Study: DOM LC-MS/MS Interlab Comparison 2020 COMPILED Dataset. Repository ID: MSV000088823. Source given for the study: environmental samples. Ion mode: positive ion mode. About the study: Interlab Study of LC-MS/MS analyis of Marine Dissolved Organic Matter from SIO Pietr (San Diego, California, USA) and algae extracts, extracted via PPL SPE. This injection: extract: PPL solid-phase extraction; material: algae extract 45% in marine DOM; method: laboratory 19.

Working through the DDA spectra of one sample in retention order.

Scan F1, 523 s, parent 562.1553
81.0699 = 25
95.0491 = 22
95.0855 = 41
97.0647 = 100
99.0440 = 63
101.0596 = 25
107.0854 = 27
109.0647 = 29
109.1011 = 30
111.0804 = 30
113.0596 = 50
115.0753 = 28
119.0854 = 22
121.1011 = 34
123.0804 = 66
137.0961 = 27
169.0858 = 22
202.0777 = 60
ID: Ion C26H28NO13+; neutral C26H27NO13, RDBE 14; structure open.
Assigned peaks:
- 81.0699 = C6H9+
- 95.0491 = C6H7O+
- 95.0855 = C7H11+
- 97.0647 = C6H9O+
- 99.0440 = C5H7O2+
- 101.0596 = C5H9O2+
- 107.0854 = C8H11+
- 109.0647 = C7H9O+
- 109.1011 = C8H13+
- 111.0804 = C7H11O+
- 113.0596 = C6H9O2+
- 115.0753 = C6H11O2+
- 119.0854 = C9H11+
- 169.0858 = C9H13O3+

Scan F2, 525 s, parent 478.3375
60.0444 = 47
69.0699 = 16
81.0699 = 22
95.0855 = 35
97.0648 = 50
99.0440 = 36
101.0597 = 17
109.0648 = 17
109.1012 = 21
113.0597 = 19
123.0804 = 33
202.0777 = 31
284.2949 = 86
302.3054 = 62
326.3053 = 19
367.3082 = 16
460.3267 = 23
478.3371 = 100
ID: Composition C24H48NO8+; not identified further. Confidence 0.97.
Assigned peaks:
- 60.0444 = C2H6NO+
- 69.0699 = C5H9+
- 81.0699 = C6H9+
- 95.0855 = C7H11+
- 97.0648 = C6H9O+
- 99.0440 = C5H7O2+
- 101.0597 = C5H9O2+
- 109.0648 = C7H9O+
- 109.1012 = C8H13+
- 113.0597 = C6H9O2+
- 284.2949 = C18H38NO+ (loss of C6H10O7)
- 302.3054 = C18H40NO2+ (loss of C6H8O6)
- 326.3053 = C20H40NO2+ (loss of C4H8O6)
- 460.3267 = C24H46NO7+ (loss of H2O)
- 478.3371 = C24H48NO8+ precursor

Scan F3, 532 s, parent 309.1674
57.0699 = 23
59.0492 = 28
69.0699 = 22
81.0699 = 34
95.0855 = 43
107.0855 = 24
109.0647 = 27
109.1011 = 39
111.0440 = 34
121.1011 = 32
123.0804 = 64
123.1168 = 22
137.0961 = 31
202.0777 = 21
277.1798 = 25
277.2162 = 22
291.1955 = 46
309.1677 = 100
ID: Ion C15H26NaO5+, likely [M+Na]+ of C15H26O5; structure open. This ion alone may not settle the call. Confidence 0.93.
Assigned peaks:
- 57.0699 = C4H9+
- 59.0492 = C3H7O+
- 69.0699 = C5H9+
- 81.0699 = C6H9+
- 95.0855 = C7H11+
- 107.0855 = C8H11+
- 109.0647 = C7H9O+
- 109.1011 = C8H13+
- 111.0440 = C6H7O2+ (loss of C9H19NaO3)
- 309.1677 = C15H26NaO5+ precursor

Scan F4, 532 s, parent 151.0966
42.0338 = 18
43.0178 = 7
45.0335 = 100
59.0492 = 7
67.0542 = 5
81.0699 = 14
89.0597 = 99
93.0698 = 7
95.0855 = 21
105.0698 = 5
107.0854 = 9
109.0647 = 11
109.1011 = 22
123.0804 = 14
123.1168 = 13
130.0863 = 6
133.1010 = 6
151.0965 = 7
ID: Ion C6H15O4+, likely [M+H]+ of C6H14O4; structure open. Confidence 0.99.
Possible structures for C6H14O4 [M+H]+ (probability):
- Triethylene glycol, OCCOCCOCCO: 0.13
- something else: 0.87
Assigned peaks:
- 43.0178 = C2H3O+ (loss of C4H12O3)
- 45.0335 = C2H5O+ (loss of C4H10O3)
- 59.0492 = C3H7O+ (loss of C3H8O3)
- 67.0542 = C5H7+ (loss of CH8O4)
- 89.0597 = C4H9O2+ (loss of C2H6O2)
- 151.0965 = C6H15O4+ precursor

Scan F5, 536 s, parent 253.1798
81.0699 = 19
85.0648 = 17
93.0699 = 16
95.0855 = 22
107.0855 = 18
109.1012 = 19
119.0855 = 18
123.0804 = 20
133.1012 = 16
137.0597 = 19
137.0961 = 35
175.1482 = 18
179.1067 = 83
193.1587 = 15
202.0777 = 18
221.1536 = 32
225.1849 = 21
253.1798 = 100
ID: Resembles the [M+H]+ spectrum of b-Caryophyllene oxide (C=C1CCC2OC2(C)CCC2C1CC2(C)C, m/z 221.1900); the precursor differs by +O2. Formula C15H24O3, [M+H]+. The scaffold is a hypothesis.
Assigned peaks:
- 81.0699 = C6H9+ (loss of C9H16O3)
- 85.0648 = C5H9O+ (loss of C10H16O2)
- 93.0699 = C7H9+ (loss of C8H16O3)
- 95.0855 = C7H11+ (loss of C8H14O3)
- 107.0855 = C8H11+ (loss of C7H14O3)
- 109.1012 = C8H13+ (loss of C7H12O3)
- 119.0855 = C9H11+ (loss of C6H14O3)
- 133.1012 = C10H13+ (loss of C5H12O3)
- 137.0597 = C8H9O2+ (loss of C7H16O)
- 175.1482 = C13H19+ (loss of C2H6O3)
- 179.1067 = C11H15O2+ (loss of C4H10O)
- 253.1798 = C15H25O3+ precursor

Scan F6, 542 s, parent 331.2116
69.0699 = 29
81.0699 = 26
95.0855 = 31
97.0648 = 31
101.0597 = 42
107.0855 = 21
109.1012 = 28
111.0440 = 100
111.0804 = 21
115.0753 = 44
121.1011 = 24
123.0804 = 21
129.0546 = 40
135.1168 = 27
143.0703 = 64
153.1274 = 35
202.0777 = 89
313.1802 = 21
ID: Ion C17H31O6+, likely [M+H]+ of C17H30O6; structure open. Class: Fatty Acyls. Confidence 0.93.
Assigned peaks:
- 69.0699 = C5H9+
- 81.0699 = C6H9+
- 95.0855 = C7H11+
- 97.0648 = C6H9O+
- 101.0597 = C5H9O2+
- 107.0855 = C8H11+
- 109.1012 = C8H13+
- 111.0440 = C6H7O2+
- 111.0804 = C7H11O+
- 115.0753 = C6H11O2+
- 129.0546 = C6H9O3+
- 135.1168 = C10H15+ (loss of C7H16O6)
- 143.0703 = C7H11O3+ (loss of C10H20O3)
- 153.1274 = C10H17O+ (loss of C7H14O5)

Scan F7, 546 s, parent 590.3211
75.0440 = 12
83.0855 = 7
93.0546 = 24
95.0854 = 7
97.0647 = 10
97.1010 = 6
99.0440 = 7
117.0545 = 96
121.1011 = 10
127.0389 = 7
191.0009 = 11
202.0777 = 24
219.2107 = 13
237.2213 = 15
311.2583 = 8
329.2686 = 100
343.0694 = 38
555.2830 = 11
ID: Ion C25H52NO12S+, likely [M+NH4]+ of C25H48O12S; structure open. Confidence 0.90.
Assigned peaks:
- 75.0440 = C3H7O2+
- 83.0855 = C6H11+
- 93.0546 = C3H9O3+
- 95.0854 = C7H11+
- 97.0647 = C6H9O+
- 97.1010 = C7H13+
- 99.0440 = C5H7O2+
- 117.0545 = C5H9O3+
- 127.0389 = C6H7O3+
- 191.0009 = C6H7O5S+
- 219.2107 = C16H27+
- 237.2213 = C16H29O+
- 311.2583 = C19H35O3+
- 329.2686 = C19H37O4+
- 555.2830 = C25H47O11S+ (loss of H2O + NH3)

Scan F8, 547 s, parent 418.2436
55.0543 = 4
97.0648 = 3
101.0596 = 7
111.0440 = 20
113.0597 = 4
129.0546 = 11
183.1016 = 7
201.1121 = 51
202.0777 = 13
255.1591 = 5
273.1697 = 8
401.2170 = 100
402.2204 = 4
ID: Composition C20H36NO8+; not identified further. Class: Carboxylic acids and derivatives. Confidence 1.00.
Assigned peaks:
- 101.0596 = C5H9O2+
- 111.0440 = C6H7O2+
- 113.0597 = C6H9O2+
- 129.0546 = C6H9O3+
- 183.1016 = C10H15O3+
- 201.1121 = C10H17O4+
- 255.1591 = C14H23O4+ (loss of C6H13NO4)
- 273.1697 = C14H25O5+ (loss of C6H11NO3)
- 401.2170 = C20H33O8+ (loss of NH3)

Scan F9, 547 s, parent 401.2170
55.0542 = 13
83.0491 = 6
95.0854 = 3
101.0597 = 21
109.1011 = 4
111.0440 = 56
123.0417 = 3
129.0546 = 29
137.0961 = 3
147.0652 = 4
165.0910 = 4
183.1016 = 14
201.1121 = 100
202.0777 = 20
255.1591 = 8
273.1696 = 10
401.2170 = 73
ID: Composition C20H33O8+; not identified further. Confidence 0.99.
Assigned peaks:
- 55.0542 = C4H7+
- 83.0491 = C5H7O+
- 101.0597 = C5H9O2+
- 109.1011 = C8H13+
- 111.0440 = C6H7O2+
- 129.0546 = C6H9O3+
- 147.0652 = C6H11O4+
- 183.1016 = C10H15O3+
- 201.1121 = C10H17O4+
- 255.1591 = C14H23O4+ (loss of C6H10O4)
- 273.1696 = C14H25O5+ (loss of C6H8O3)
- 401.2170 = C20H33O8+ precursor

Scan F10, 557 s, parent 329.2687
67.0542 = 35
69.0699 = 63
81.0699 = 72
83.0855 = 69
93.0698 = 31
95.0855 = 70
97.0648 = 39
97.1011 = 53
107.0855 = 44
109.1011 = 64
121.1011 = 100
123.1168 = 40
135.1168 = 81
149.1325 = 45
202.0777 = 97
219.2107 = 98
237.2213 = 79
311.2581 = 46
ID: Ion C19H37O4+, likely [M+H]+ of C19H36O4; structure open. Class: Glycerolipids. Confidence 0.95.
Assigned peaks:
- 67.0542 = C5H7+
- 69.0699 = C5H9+
- 81.0699 = C6H9+
- 83.0855 = C6H11+
- 93.0698 = C7H9+
- 95.0855 = C7H11+
- 97.0648 = C6H9O+
- 97.1011 = C7H13+
- 107.0855 = C8H11+
- 109.1011 = C8H13+
- 135.1168 = C10H15+ (loss of C9H22O4)
- 149.1325 = C11H17+ (loss of C8H20O4)
- 219.2107 = C16H27+ (loss of C3H10O4)
- 237.2213 = C16H29O+ (loss of C3H8O3)
- 311.2581 = C19H35O3+ (loss of H2O)

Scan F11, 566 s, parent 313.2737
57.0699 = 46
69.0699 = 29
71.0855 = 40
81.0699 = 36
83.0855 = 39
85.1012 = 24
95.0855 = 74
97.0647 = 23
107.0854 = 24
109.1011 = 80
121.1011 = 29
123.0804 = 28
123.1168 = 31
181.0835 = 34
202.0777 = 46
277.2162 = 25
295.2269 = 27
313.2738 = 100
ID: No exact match. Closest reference: FA 18:1 ([M+H]+ 283.2632), shifted by +30.0106 (+CH2O). So [M+H]+ of C19H36O3. The formula is firmer than the structure.
Assigned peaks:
- 57.0699 = C4H9+
- 69.0699 = C5H9+
- 71.0855 = C5H11+
- 81.0699 = C6H9+
- 83.0855 = C6H11+
- 85.1012 = C6H13+
- 95.0855 = C7H11+
- 97.0647 = C6H9O+
- 107.0854 = C8H11+
- 109.1011 = C8H13+
- 313.2738 = C19H37O3+ precursor

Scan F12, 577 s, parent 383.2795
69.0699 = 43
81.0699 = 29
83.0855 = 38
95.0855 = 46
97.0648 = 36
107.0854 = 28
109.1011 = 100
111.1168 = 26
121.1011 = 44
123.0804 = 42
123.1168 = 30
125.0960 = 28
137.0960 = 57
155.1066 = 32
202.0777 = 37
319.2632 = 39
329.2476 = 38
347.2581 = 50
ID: Composition C22H39O5+; not identified further. Confidence 1.00.
Assigned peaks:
- 69.0699 = C5H9+
- 81.0699 = C6H9+
- 83.0855 = C6H11+
- 95.0855 = C7H11+
- 97.0648 = C6H9O+
- 107.0854 = C8H11+
- 109.1011 = C8H13+
- 111.1168 = C8H15+
- 125.0960 = C8H13O+
- 155.1066 = C9H15O2+
- 319.2632 = C21H35O2+ (loss of CH2O2 + H2O)
- 329.2476 = C22H33O2+ (loss of 3 H2O)
- 347.2581 = C22H35O3+ (loss of 2 H2O)

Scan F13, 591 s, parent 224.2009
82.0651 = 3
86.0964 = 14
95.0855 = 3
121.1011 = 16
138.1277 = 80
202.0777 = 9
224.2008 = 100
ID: Ion C14H26NO+, likely [M+H]+ of C14H25NO; structure open. Confidence 0.86.
Assigned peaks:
- 86.0964 = C5H12N+ (loss of C9H14O)
- 138.1277 = C9H16N+ (loss of C5H10O)
- 224.2008 = C14H26NO+ precursor

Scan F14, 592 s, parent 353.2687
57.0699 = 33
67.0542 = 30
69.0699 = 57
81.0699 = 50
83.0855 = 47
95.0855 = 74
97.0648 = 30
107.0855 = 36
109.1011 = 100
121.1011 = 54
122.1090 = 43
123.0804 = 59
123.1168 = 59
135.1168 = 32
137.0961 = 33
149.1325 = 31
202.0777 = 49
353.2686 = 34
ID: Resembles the [M+H-H2O]+ spectrum of FA 18:1;O2 (m/z 297.2424); the precursor differs by +C3H4O. That gives C21H37O4+. The formula is firmer than the structure.
Assigned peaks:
- 57.0699 = C4H9+
- 67.0542 = C5H7+
- 69.0699 = C5H9+
- 81.0699 = C6H9+
- 83.0855 = C6H11+
- 95.0855 = C7H11+
- 97.0648 = C6H9O+
- 107.0855 = C8H11+
- 109.1011 = C8H13+
- 135.1168 = C10H15+
- 149.1325 = C11H17+
- 353.2686 = C21H37O4+ precursor

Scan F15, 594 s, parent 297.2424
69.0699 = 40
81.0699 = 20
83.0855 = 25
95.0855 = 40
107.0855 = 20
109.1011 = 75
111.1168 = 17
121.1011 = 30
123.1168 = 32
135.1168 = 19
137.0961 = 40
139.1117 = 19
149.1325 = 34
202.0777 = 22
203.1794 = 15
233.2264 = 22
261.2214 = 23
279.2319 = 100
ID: Level 3: related to FA 16:1, with +C2H2O (+42.0106 Da). Likely C18H32O3, observed as [M+H]+. The link is tentative.
Assigned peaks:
- 69.0699 = C5H9+
- 81.0699 = C6H9+
- 83.0855 = C6H11+
- 95.0855 = C7H11+
- 107.0855 = C8H11+ (loss of C10H22O3)
- 109.1011 = C8H13+ (loss of C10H20O3)
- 111.1168 = C8H15+ (loss of C10H18O3)
- 135.1168 = C10H15+ (loss of C8H18O3)
- 139.1117 = C9H15O+ (loss of C9H18O2)
- 149.1325 = C11H17+ (loss of C7H16O3)
- 261.2214 = C18H29O+ (loss of 2 H2O)
- 279.2319 = C18H31O2+ (loss of H2O)

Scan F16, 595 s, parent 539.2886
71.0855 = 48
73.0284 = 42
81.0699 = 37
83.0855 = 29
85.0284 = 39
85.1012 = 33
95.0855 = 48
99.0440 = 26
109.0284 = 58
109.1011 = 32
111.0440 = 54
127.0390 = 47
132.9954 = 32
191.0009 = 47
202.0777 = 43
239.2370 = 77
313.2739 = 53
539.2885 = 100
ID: Composition C25H47O10S+; not identified further. This ion alone may not settle the call. Confidence 0.93.
Assigned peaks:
- 71.0855 = C5H11+
- 73.0284 = C3H5O2+
- 81.0699 = C6H9+
- 83.0855 = C6H11+
- 85.0284 = C4H5O2+
- 85.1012 = C6H13+
- 95.0855 = C7H11+
- 99.0440 = C5H7O2+
- 109.0284 = C6H5O2+
- 109.1011 = C8H13+
- 111.0440 = C6H7O2+
- 127.0390 = C6H7O3+
- 132.9954 = C4H5O3S+
- 191.0009 = C6H7O5S+
- 239.2370 = C16H31O+
- 313.2739 = C19H37O3+
- 539.2885 = C25H47O10S+ precursor

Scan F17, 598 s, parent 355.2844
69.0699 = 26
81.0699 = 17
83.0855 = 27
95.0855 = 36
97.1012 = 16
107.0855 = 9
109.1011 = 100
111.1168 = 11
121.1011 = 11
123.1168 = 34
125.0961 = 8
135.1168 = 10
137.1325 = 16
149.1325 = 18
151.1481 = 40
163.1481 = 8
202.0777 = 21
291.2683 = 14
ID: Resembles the [M+H-H2O]+ spectrum of MG 16:1 (m/z 311.2581); the precursor differs by +C2H4O. That gives C21H39O4+. Treat the relationship as a lead only.
Assigned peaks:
- 69.0699 = C5H9+
- 81.0699 = C6H9+
- 83.0855 = C6H11+
- 95.0855 = C7H11+
- 97.1012 = C7H13+
- 107.0855 = C8H11+
- 109.1011 = C8H13+
- 111.1168 = C8H15+
- 125.0961 = C8H13O+
- 135.1168 = C10H15+
- 137.1325 = C10H17+
- 149.1325 = C11H17+
- 151.1481 = C11H19+
- 163.1481 = C12H19+ (loss of C9H20O4)

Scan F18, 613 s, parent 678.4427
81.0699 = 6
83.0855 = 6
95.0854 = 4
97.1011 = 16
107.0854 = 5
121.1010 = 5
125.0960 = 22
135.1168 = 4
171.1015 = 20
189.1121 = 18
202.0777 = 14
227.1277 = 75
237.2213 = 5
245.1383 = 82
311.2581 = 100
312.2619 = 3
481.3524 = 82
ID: Ion C34H64NO12+, likely [M+NH4]+ of C34H60O12; structure open. Confidence 0.96.
Assigned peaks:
- 81.0699 = C6H9+
- 83.0855 = C6H11+
- 97.1011 = C7H13+
- 107.0854 = C8H11+
- 125.0960 = C8H13O+
- 135.1168 = C10H15+
- 171.1015 = C9H15O3+
- 189.1121 = C9H17O4+
- 227.1277 = C12H19O4+
- 237.2213 = C16H29O+
- 245.1383 = C12H21O5+
- 311.2581 = C19H35O3+
- 481.3524 = C28H49O6+ (loss of C6H15NO6)

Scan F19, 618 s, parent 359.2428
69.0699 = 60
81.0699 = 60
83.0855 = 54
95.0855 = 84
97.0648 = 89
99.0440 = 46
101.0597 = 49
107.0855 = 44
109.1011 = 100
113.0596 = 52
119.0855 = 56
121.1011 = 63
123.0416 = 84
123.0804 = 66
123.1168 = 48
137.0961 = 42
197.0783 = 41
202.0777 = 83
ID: Composition C19H35O6+; not identified further. This ion alone may not settle the call. Confidence 0.92.
Assigned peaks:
- 69.0699 = C5H9+
- 81.0699 = C6H9+
- 83.0855 = C6H11+
- 95.0855 = C7H11+
- 97.0648 = C6H9O+
- 99.0440 = C5H7O2+
- 101.0597 = C5H9O2+
- 107.0855 = C8H11+
- 109.1011 = C8H13+
- 113.0596 = C6H9O2+
- 119.0855 = C9H11+

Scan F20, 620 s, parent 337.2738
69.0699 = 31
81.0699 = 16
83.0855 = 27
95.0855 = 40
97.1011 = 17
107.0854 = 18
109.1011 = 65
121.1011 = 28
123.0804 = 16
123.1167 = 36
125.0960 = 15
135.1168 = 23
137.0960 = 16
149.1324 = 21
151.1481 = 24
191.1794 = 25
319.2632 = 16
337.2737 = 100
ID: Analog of FA 18:2; mass difference +56.0262, +C3H4O. Likely C21H36O3, observed as [M+H]+. Treat the relationship as a lead only.
Assigned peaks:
- 69.0699 = C5H9+
- 81.0699 = C6H9+
- 83.0855 = C6H11+
- 95.0855 = C7H11+
- 97.1011 = C7H13+
- 107.0854 = C8H11+
- 109.1011 = C8H13+
- 125.0960 = C8H13O+
- 135.1168 = C10H15+
- 149.1324 = C11H17+ (loss of C10H20O3)
- 151.1481 = C11H19+ (loss of C10H18O3)
- 319.2632 = C21H35O2+ (loss of H2O)
- 337.2737 = C21H37O3+ precursor

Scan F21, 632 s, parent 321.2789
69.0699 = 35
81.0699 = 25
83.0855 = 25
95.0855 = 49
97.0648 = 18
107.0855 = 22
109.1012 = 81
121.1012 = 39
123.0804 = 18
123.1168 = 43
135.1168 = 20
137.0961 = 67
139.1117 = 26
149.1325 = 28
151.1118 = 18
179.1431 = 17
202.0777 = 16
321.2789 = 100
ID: Composition C21H37O2+; not identified further. Confidence 0.98.
Assigned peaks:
- 69.0699 = C5H9+
- 81.0699 = C6H9+
- 83.0855 = C6H11+
- 95.0855 = C7H11+
- 97.0648 = C6H9O+
- 107.0855 = C8H11+
- 109.1012 = C8H13+
- 135.1168 = C10H15+ (loss of C11H22O2)
- 139.1117 = C9H15O+ (loss of C12H22O)
- 149.1325 = C11H17+ (loss of C10H20O2)
- 151.1118 = C10H15O+ (loss of C11H22O)
- 179.1431 = C12H19O+ (loss of C9H18O)
- 321.2789 = C21H37O2+ precursor

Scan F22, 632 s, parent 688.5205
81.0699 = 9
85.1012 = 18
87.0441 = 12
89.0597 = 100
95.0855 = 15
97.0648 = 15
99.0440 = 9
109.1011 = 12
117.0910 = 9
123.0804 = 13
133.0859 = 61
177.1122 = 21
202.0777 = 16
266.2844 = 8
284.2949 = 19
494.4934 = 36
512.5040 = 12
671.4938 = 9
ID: Composition C34H74NO12+; not identified further. Confidence 0.96.
Assigned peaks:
- 81.0699 = C6H9+
- 85.1012 = C6H13+
- 87.0441 = C4H7O2+
- 89.0597 = C4H9O2+
- 95.0855 = C7H11+
- 97.0648 = C6H9O+
- 99.0440 = C5H7O2+
- 109.1011 = C8H13+
- 117.0910 = C6H13O2+
- 133.0859 = C6H13O3+
- 177.1122 = C8H17O4+
- 266.2844 = C18H36N+
- 284.2949 = C18H38NO+
- 494.4934 = C32H64NO2+ (loss of C2H10O10)
- 512.5040 = C32H66NO3+ (loss of C2H8O9)
- 671.4938 = C34H71O12+ (loss of NH3)

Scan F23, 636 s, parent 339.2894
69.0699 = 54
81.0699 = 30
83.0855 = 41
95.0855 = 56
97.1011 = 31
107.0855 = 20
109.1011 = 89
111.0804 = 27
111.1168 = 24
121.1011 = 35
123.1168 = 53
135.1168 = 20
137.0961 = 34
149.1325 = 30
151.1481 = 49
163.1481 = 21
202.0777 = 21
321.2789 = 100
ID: Level 3: related to FA 18:1, with +C3H4O (+56.0262 Da). That gives C21H38O3 ([M+H]+). The formula is firmer than the structure.
Assigned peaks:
- 69.0699 = C5H9+
- 81.0699 = C6H9+
- 83.0855 = C6H11+
- 95.0855 = C7H11+
- 97.1011 = C7H13+
- 107.0855 = C8H11+
- 109.1011 = C8H13+
- 111.0804 = C7H11O+
- 111.1168 = C8H15+
- 135.1168 = C10H15+
- 149.1325 = C11H17+ (loss of C10H22O3)
- 151.1481 = C11H19+ (loss of C10H20O3)
- 163.1481 = C12H19+ (loss of C9H20O3)
- 321.2789 = C21H37O2+ (loss of H2O)

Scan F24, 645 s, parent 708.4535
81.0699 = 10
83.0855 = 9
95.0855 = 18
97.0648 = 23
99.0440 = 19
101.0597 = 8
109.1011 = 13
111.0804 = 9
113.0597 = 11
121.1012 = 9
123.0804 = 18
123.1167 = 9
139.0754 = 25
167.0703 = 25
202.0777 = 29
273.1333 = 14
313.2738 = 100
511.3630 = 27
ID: Ion C35H66NO13+, likely [M+NH4]+ of C35H62O13; structure open. Confidence 0.90.
Assigned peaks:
- 81.0699 = C6H9+
- 83.0855 = C6H11+
- 95.0855 = C7H11+
- 97.0648 = C6H9O+
- 99.0440 = C5H7O2+
- 101.0597 = C5H9O2+
- 109.1011 = C8H13+
- 111.0804 = C7H11O+
- 113.0597 = C6H9O2+
- 139.0754 = C8H11O2+
- 167.0703 = C9H11O3+
- 273.1333 = C13H21O6+
- 313.2738 = C19H37O3+
- 511.3630 = C29H51O7+ (loss of C6H15NO6)

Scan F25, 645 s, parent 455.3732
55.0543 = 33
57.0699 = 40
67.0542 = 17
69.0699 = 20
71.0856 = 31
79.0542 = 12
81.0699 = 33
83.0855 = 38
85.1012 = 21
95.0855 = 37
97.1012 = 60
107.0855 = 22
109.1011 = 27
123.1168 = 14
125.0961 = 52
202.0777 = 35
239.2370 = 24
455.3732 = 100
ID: Best ion formula, uncertain: C27H51O5+. Class: Glycerolipids. Confidence 0.88.
Assigned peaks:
- 55.0543 = C4H7+
- 57.0699 = C4H9+
- 67.0542 = C5H7+
- 69.0699 = C5H9+
- 71.0856 = C5H11+
- 79.0542 = C6H7+
- 81.0699 = C6H9+
- 83.0855 = C6H11+
- 85.1012 = C6H13+
- 95.0855 = C7H11+
- 97.1012 = C7H13+
- 107.0855 = C8H11+
- 109.1011 = C8H13+
- 125.0961 = C8H13O+
- 239.2370 = C16H31O+
- 455.3732 = C27H51O5+ precursor

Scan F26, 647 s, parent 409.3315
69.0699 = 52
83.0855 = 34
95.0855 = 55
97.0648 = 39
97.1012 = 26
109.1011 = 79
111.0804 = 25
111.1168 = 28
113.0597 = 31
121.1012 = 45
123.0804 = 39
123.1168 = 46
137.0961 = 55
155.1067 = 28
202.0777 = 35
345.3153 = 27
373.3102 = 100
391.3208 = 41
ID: Level 3: related to the [M+H]+ ion of tCFA15, CC1=C(CCCCCCCCCCCCCCCO)C(C)(C)CCC1=O, with +CO2 (+43.9898 Da). Formula C25H44O4, [M+H]+. Treat the relationship as a lead only.
Assigned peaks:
- 69.0699 = C5H9+
- 83.0855 = C6H11+
- 95.0855 = C7H11+
- 97.0648 = C6H9O+
- 97.1012 = C7H13+
- 109.1011 = C8H13+
- 111.0804 = C7H11O+
- 111.1168 = C8H15+
- 113.0597 = C6H9O2+
- 155.1067 = C9H15O2+
- 373.3102 = C25H41O2+ (loss of 2 H2O)
- 391.3208 = C25H43O3+ (loss of H2O)

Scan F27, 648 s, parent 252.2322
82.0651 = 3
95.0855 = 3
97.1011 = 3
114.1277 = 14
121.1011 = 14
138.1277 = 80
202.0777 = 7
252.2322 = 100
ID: Composition C16H30NO+; not identified further. Confidence 0.99.
Assigned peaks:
- 114.1277 = C7H16N+ (loss of C9H14O)
- 138.1277 = C9H16N+ (loss of C7H14O)
- 252.2322 = C16H30NO+ precursor

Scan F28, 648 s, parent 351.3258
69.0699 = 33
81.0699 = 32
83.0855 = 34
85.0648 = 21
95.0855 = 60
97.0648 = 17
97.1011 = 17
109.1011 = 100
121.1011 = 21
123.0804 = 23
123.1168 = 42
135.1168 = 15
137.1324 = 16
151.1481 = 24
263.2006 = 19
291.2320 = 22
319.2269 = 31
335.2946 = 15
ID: Ion C23H43O2+, likely [M+H]+ of C23H42O2; structure open. Confidence 0.75.
Assigned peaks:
- 69.0699 = C5H9+
- 81.0699 = C6H9+
- 83.0855 = C6H11+
- 85.0648 = C5H9O+
- 95.0855 = C7H11+
- 97.0648 = C6H9O+
- 97.1011 = C7H13+
- 109.1011 = C8H13+
- 135.1168 = C10H15+
- 137.1324 = C10H17+
- 151.1481 = C11H19+
- 335.2946 = C22H39O2+ (loss of CH4)

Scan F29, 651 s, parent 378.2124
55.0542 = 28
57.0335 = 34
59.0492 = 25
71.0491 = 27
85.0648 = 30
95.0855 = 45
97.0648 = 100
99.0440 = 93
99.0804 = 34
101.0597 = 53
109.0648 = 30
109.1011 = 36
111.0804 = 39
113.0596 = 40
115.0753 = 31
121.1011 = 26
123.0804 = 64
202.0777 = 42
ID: Composition C17H32NO8+; not identified further. Confidence 0.95.
Possible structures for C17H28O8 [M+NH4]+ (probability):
- C(OCC(COCC1CO1)(COCC1CO1)COCC1CO1)C1CO1: 0.13
- something else: 0.87
Assigned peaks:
- 55.0542 = C4H7+
- 57.0335 = C3H5O+
- 59.0492 = C3H7O+
- 71.0491 = C4H7O+
- 85.0648 = C5H9O+
- 95.0855 = C7H11+
- 97.0648 = C6H9O+
- 99.0440 = C5H7O2+
- 99.0804 = C6H11O+
- 101.0597 = C5H9O2+
- 109.0648 = C7H9O+
- 109.1011 = C8H13+
- 111.0804 = C7H11O+
- 113.0596 = C6H9O2+
- 115.0753 = C6H11O2+
